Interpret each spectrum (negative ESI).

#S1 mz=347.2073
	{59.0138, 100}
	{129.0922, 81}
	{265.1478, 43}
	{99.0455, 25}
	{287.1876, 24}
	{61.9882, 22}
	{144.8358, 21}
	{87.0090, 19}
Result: The ion is C17H31O7-. Estimated probability 0.99. RT 1.2 min. CE 30.
Peak assignments: 59.0138 C2H3O2-; 87.0090 C3H3O3-; 99.0455 C5H7O2-; 129.0922 C7H13O2-

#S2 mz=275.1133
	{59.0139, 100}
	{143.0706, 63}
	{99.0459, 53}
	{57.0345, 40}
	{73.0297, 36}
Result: The ion is C12H19O7-. Estimated probability 0.98. RT 1.2 min. CE 30.
Peak assignments: 57.0345 C3H5O-; 59.0139 C2H3O2-; 73.0297 C3H5O2-; 99.0459 C5H7O2-; 143.0706 C7H11O3-

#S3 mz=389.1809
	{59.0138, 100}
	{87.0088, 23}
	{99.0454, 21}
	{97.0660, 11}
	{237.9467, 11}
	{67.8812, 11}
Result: The ion is C18H29O9-. Estimated probability 0.98. RT 1.2 min. CE 30.
Peak assignments: 59.0138 C2H3O2-; 87.0088 C3H3O3-; 97.0660 C6H9O-; 99.0454 C5H7O2-

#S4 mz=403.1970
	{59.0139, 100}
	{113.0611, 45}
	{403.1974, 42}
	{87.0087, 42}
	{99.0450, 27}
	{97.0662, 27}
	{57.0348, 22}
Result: The ion is C19H31O9-. Estimated probability 1.00. RT 1.2 min. CE 30.
Peak assignments: 57.0348 C3H5O-; 59.0139 C2H3O2-; 87.0087 C3H3O3-; 97.0662 C6H9O-; 99.0450 C5H7O2-; 113.0611 C6H9O2-; 403.1974 C19H31O9- (precursor)

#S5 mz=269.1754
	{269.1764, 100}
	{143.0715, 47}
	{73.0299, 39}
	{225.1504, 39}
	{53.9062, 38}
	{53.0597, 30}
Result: The ion is C15H25O4-. Estimated probability 0.98. RT 1.2 min. CE 30.
Structure candidates for C15H26O4 [M-H]-, most likely first: 3,12-dihydroxy-2,6,10-trimethyldodeca-6,10-dienoic acid, CC(=CCO)CCC=C(C)CCC(O)C(C)C(=O)O (9%); CC1CCC=C2C(O)C(O)C(C(C)(O)CO)CC21C (5%); other (86%)
Peak assignments: 73.0299 C3H5O2-; 143.0715 C7H11O3-; 225.1504 C13H21O3- loss of C2H4O; 269.1764 C15H25O4- (precursor)

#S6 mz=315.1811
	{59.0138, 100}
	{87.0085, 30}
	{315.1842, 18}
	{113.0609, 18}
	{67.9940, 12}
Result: The ion is C16H27O6-. Estimated probability 0.99. RT 1.2 min. CE 30.
Peak assignments: 59.0138 C2H3O2-; 87.0085 C3H3O3-; 113.0609 C6H9O2-; 315.1842 C16H27O6- (precursor)

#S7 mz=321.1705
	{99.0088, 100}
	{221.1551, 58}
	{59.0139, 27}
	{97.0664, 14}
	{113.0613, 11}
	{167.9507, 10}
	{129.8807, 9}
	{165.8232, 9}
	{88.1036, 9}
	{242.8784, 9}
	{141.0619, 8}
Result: The ion is C18H25O5-. Estimated probability 0.92. RT 1.3 min. CE 30.
Peak assignments: 59.0139 C2H3O2-; 97.0664 C6H9O-; 99.0088 C4H3O3-; 113.0613 C6H9O2-; 221.1551 C14H21O2-

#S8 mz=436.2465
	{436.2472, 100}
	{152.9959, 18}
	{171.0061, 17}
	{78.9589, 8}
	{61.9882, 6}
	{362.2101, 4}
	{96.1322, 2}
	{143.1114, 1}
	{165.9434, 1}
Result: Best ion formula, uncertain: C20H39NO7P-. Class: Glycerophospholipids. Estimated probability 0.73. RT 1.3 min. CE 30.
Peak assignments: 78.9589 O3P-; 152.9959 C3H6O5P-; 171.0061 C3H8O6P-; 362.2101 C17H33NO5P- loss of C3H6O2; 436.2472 C20H39NO7P- (precursor)

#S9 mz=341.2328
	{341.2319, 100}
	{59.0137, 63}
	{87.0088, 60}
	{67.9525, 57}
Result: The ion is C19H33O5-. Estimated probability 0.93. RT 1.3 min. CE 30.
Peak assignments: 59.0137 C2H3O2-; 87.0088 C3H3O3-; 341.2319 C19H33O5- (precursor)

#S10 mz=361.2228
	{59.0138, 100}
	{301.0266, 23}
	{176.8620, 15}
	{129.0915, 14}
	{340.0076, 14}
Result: The ion is C18H33O7-. Estimated probability 0.91. RT 1.4 min. CE 30.
Peak assignments: 59.0138 C2H3O2-; 129.0915 C7H13O2-

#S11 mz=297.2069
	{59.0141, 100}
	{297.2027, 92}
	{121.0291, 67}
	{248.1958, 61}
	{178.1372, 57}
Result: The ion is C17H29O4-. Estimated probability 0.93. RT 1.4 min. CE 30.
Peak assignments: 59.0141 C2H3O2-; 121.0291 C7H5O2-; 178.1372 C12H18O-•

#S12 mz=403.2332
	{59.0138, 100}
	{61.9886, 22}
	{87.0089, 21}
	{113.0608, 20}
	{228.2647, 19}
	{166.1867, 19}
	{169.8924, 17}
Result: The ion is C20H35O8-. Estimated probability 0.97. RT 1.5 min. CE 30.
Peak assignments: 59.0138 C2H3O2-; 87.0089 C3H3O3-; 113.0608 C6H9O2-

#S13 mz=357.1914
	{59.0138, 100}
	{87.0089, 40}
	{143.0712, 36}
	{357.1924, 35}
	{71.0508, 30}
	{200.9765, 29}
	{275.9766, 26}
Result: The ion is C18H29O7-. Estimated probability 0.99. RT 1.6 min. CE 30.
Peak assignments: 59.0138 C2H3O2-; 71.0508 C4H7O-; 87.0089 C3H3O3-; 143.0712 C7H11O3-; 357.1924 C18H29O7- (precursor)

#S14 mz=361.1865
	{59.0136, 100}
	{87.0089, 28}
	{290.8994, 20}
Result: The ion is C17H29O8-. Estimated probability 0.96. RT 1.6 min. CE 30.
Peak assignments: 59.0136 C2H3O2-; 87.0089 C3H3O3-

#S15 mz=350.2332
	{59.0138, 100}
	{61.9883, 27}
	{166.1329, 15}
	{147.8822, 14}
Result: The ion is C20H32NO4-. Estimated probability 0.92. RT 1.6 min. CE 30.
Peak assignments: 59.0138 C2H3O2-

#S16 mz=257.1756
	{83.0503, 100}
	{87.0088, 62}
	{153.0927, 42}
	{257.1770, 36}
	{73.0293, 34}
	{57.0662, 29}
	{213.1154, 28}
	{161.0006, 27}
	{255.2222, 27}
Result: The ion is C14H25O4-. Estimated probability 0.99. RT 1.6 min. CE 30.
Peak assignments: 73.0293 C3H5O2-; 83.0503 C5H7O-; 87.0088 C3H3O3-; 153.0927 C9H13O2-; 257.1770 C14H25O4- (precursor)

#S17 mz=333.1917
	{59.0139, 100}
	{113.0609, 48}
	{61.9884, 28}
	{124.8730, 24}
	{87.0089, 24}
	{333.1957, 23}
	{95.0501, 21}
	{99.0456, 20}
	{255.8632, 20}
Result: The ion is C16H29O7-. This ion alone may not settle the call. Estimated probability 0.97. RT 1.7 min. CE 30.
Peak assignments: 59.0139 C2H3O2-; 87.0089 C3H3O3-; 95.0501 C6H7O-; 99.0456 C5H7O2-; 113.0609 C6H9O2-; 333.1957 C16H29O7- (precursor)

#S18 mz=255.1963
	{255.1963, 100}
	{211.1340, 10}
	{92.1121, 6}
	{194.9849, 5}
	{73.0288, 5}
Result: The ion is C15H27O3-. Estimated probability 0.95. RT 1.7 min. CE 30.
Peak assignments: 73.0288 C3H5O2-; 211.1340 C12H19O3- loss of C3H8; 255.1963 C15H27O3- (precursor)

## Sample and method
Species: Caenorhabditis elegans
Instrument: Thermo Orbitrap ID-X Tribrid
This injection: medium: NGM plates with OP50, 51 mM NaCl; method: negative mode lipidomics, C18; material: whole worms (day 1 adults); time: day 1 adult; genotype: wild type; sample source: C.Elegans tissue
Title: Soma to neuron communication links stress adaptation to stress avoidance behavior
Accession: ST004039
